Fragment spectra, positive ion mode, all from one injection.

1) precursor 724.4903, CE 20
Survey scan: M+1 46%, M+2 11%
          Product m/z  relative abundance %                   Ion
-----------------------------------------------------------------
             107.0879                     4
             119.0832                     4
             121.1005                     8              C9H13+
             261.2211                     4            C18H29O+
             595.4706                   100
             596.4755                    37
             597.4677                     5
Annotation?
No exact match. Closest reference: PE 36:6 ([M+H]+ 736.4912), shifted by -12.0000 (-C). (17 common, 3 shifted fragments) So [M+H]+ of C40H70NO8P. The formula is firmer than the structure. Retention 3.6 min.

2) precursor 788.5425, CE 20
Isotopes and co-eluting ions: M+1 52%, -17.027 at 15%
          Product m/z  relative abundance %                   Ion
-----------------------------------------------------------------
             337.2737                     5           C21H37O3+
             599.5048                   100           C39H67O4+
             600.4752                     9         C34H67NO5P+
             600.5034                    42          C38H66NO4+
             601.5156                    10
What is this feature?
Ion formula C42H79NO10P+; adduct and structure open. Likely class: Glycerophospholipids. Retention 3.8 min.

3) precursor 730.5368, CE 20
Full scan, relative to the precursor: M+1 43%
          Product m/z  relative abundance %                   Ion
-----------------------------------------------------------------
             184.0742                   100          C5H15NO4P+
             185.0778                     6
             730.5383                    19 C40H77NO8P+ (precursor)
Annotation?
Ion C40H77NO8P+, likely [M+H]+ of C40H76NO8P; structure open. Retention 3.9 min.

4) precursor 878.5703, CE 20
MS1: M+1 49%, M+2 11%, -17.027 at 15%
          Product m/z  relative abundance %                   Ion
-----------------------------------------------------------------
             601.5193                   100           C39H69O4+
             602.4728                     6
             602.5193                    73          C38H68NO4+
             603.5317                    14
             712.1395                     5
Identity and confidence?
Ion formula C45H85NO13P+; adduct and structure open. Likely class: Glycerophospholipids. Retention 4.0 min.

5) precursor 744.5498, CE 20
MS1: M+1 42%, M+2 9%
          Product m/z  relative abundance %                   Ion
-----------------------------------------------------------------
             184.0746                   100          C5H15NO4P+
             185.0761                     5
             744.5533                    24 C41H79NO8P+ (precursor)
Annotation?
Ion formula C41H79NO8P+; adduct and structure open. Likely class: Glycerophospholipids. Retention 4.1 min.

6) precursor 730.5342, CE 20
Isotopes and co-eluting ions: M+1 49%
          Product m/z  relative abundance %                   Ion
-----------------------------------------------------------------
             319.1231                     6
             601.5203                   100           C39H69O4+
             602.5212                    49
             603.5295                     6
Annotation?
Ion formula C40H77NO8P+; adduct and structure open. Likely class: Glycerophospholipids. Retention 4.3 min.

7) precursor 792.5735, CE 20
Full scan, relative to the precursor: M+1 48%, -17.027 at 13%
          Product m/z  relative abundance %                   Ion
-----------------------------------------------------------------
             587.4686                     5
             603.5334                   100
             604.5006                    17
             604.5412                    55         C35H75NO4P+
Which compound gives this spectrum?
Ion formula C42H83NO10P+; adduct and structure open. Likely class: Glycerophospholipids. Retention 4.3 min.

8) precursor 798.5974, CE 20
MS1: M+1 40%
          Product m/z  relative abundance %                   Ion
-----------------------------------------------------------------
             184.0743                   100          C5H15NO4P+
             798.5944                    19
Which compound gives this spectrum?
Ion formula C45H85NO8P+; adduct and structure open. Likely class: Glycerophospholipids. Retention 4.5 min.

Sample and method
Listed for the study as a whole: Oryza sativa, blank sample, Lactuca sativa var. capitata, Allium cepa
Instrument: Waters Xevo G2 Q-Tof
Run details: biomaterial provider: National BioResource Project; organism: Glycine soja; strain: B01167; tissue: seed
Data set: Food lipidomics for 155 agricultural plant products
